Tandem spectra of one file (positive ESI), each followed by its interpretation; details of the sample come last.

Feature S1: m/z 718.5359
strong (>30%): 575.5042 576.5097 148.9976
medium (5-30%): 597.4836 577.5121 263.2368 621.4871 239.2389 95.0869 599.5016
Fragments: 621.4871 C34H70O7P+, 597.4836 C32H70O7P+. Composition C39H77NO8P+; not identified further. Estimated probability 0.93. Retention 9.2 min.

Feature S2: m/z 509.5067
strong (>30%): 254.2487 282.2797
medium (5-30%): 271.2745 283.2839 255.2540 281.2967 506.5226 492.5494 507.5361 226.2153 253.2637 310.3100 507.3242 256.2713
Fragments: 282.2797 C18H36NO+, 254.2487 C16H32NO+. C32H65N2O2+; most likely C32H64N2O2 as [M+H]+. No structure assigned. Estimated probability 0.93. Retention 11.2 min.
Chance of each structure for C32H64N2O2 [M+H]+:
  0.50 N-[2-(tetradecanoylamino)ethyl]hexadecanamide, CCCCCCCCCCCCCCCC(=O)NCCNC(=O)CCCCCCCCCCCCC
  0.50 something else

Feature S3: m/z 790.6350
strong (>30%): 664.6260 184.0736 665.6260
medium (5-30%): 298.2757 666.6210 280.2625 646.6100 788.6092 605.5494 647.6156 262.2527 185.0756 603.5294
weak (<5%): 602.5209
Fragments: 664.6260 C42H82NO4+, 298.2757 C18H36NO2+, 280.2625 C18H34NO+, 184.0736 C5H15NO4P+. Fragments are those of a phosphatidylcholine. Mass fits PC 36:0, C44H88NO8P, as [M+H]+. Only the total of carbons and double bonds is known. Retention 8.7 min.

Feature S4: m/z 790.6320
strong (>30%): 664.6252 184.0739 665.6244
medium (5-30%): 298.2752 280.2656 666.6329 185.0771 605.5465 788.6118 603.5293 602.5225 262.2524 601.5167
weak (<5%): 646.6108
Assigned ions: 664.6252 C42H82NO4+, 298.2752 C18H36NO2+, 184.0739 C5H15NO4P+. Level 3: PC 36:0 | C44H88NO8P | [M+H]+. Sum composition; the individual chains are not resolved. Retention 9.2 min.

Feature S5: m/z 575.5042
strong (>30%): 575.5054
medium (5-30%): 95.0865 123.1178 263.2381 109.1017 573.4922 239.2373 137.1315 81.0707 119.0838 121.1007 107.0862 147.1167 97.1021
C37H67O4+; most likely C37H68O5 as [M+H-H2O]+. No structure assigned. Likely class: Glycerolipids. Estimated probability 0.91. Retention 10.1 min.

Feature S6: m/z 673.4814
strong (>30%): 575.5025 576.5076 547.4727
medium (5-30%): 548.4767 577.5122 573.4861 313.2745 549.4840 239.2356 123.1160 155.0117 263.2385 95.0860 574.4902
Fragments: 573.4861 C37H65O4+, 547.4727 C35H63O4+, 313.2745 C19H37O3+, 239.2356 C16H31O+, 123.1160 C9H15+, 95.0860 C7H11+. C37H70O8P+; most likely C37H69O8P as [M+H]+. No structure assigned. Likely class: Glycerophospholipids. Estimated probability 0.91. Retention 10.9 min.

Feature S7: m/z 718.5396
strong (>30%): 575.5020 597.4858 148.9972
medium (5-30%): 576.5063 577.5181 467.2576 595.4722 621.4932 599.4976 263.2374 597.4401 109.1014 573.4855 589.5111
Assigned ions: 597.4858 C32H70O7P+, 577.5181 C37H69O4+, 109.1014 C8H13+. [M+NH4]+ of C39H73O8P: 1-palmitoyl-2-linoleoyl-glycero-3-phosphoethanol, CCCCCC=CCC=CCCCCCCCC(=O)OC(COC(=O)CCCCCCCCCCCCCCC)COP(=O)(O)OCC, or an isomer much like it. Likely class: Glycerophospholipids. Estimated probability 0.91. Retention 8.8 min.
Chance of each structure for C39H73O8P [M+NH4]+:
  0.34 1-palmitoyl-2-linoleoyl-glycero-3-phosphoethanol, CCCCCC=CCC=CCCCCCCCC(=O)OC(COC(=O)CCCCCCCCCCCCCCC)COP(=O)(O)OCC
  0.08 CCCCCC=CCC=CCCCCCCCC(=O)OCC(COP(=O)(O)OCC)OC(=O)CCCCCCCCCCCCCCC
  0.58 something else

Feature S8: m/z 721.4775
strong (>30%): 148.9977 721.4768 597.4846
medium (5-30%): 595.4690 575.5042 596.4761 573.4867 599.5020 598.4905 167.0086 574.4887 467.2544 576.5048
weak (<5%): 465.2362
Fragment formulas: 597.4846 C37H66NaO4+, 148.9977 C2H7NaO4P+. C39H71NaO8P+; most likely C39H71O8P as [M+Na]+. No structure assigned. Likely class: Glycerophospholipids. Estimated probability 0.97. Retention 12.8 min.
Chance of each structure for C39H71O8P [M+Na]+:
  0.30 CCC=CCC=CCC=CCCCCCCCC(=O)OC(COC(=O)CCCCCCCCCCCCCCC)COP(=O)(O)OCC
  0.06 CCC=CCC=CCC=CCCCCCCCC(=O)OCC(COP(=O)(O)OCC)OC(=O)CCCCCCCCCCCCCCC (in silico)
  0.05 CCCCC=CCCCCCCCC(=O)OCC(COP(=O)(O)OCC)OC(=O)CCCCCCCCCC=CCC=CCCCCC
  0.59 something else

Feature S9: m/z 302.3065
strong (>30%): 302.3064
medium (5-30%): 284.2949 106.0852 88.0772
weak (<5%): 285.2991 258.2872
Composition C18H40NO2+; not identified further. Estimated probability 1.00. Retention 6.4 min.

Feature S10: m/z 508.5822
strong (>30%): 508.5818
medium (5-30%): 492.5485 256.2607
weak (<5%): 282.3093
Composition C35H74N+; not identified further. Likely class: Organonitrogen compounds. Estimated probability 0.95. Retention 11.8 min.
Chance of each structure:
  0.05 heptadecyl-hexadecyl-dimethylazanium, CCCCCCCCCCCCCCCCC[N+](C)(C)CCCCCCCCCCCCCCCC as [M]+
  0.04 triheptyl(tetradecyl)azanium, CCCCCCCCCCCCCC[N+](CCCCCCC)(CCCCCCC)CCCCCCC as [M]+
  0.03 pentatriacontan-18-amine, CCCCCCCCCCCCCCCCCC(N)CCCCCCCCCCCCCCCCC as [M+H]+
  0.88 something else

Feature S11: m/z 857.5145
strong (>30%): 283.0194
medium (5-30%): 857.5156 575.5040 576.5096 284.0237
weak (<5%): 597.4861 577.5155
C43H79NaO13P+; most likely C43H79O13P as [M+Na]+. No structure assigned. Likely class: Glycerophospholipids. Estimated probability 0.99. Retention 13.2 min.

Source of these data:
MS platform: maXis
Study design: Global FoodOmics survey of metabolites in many fruits and vegetables, extracted with ethanol. Each run is a different food item, with no experimental treatment groups, plus blanks and a standard mix.
Run type: blank
Method: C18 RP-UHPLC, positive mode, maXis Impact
Project: GFOP - Food - Plate12 fruit vegetable
MassIVE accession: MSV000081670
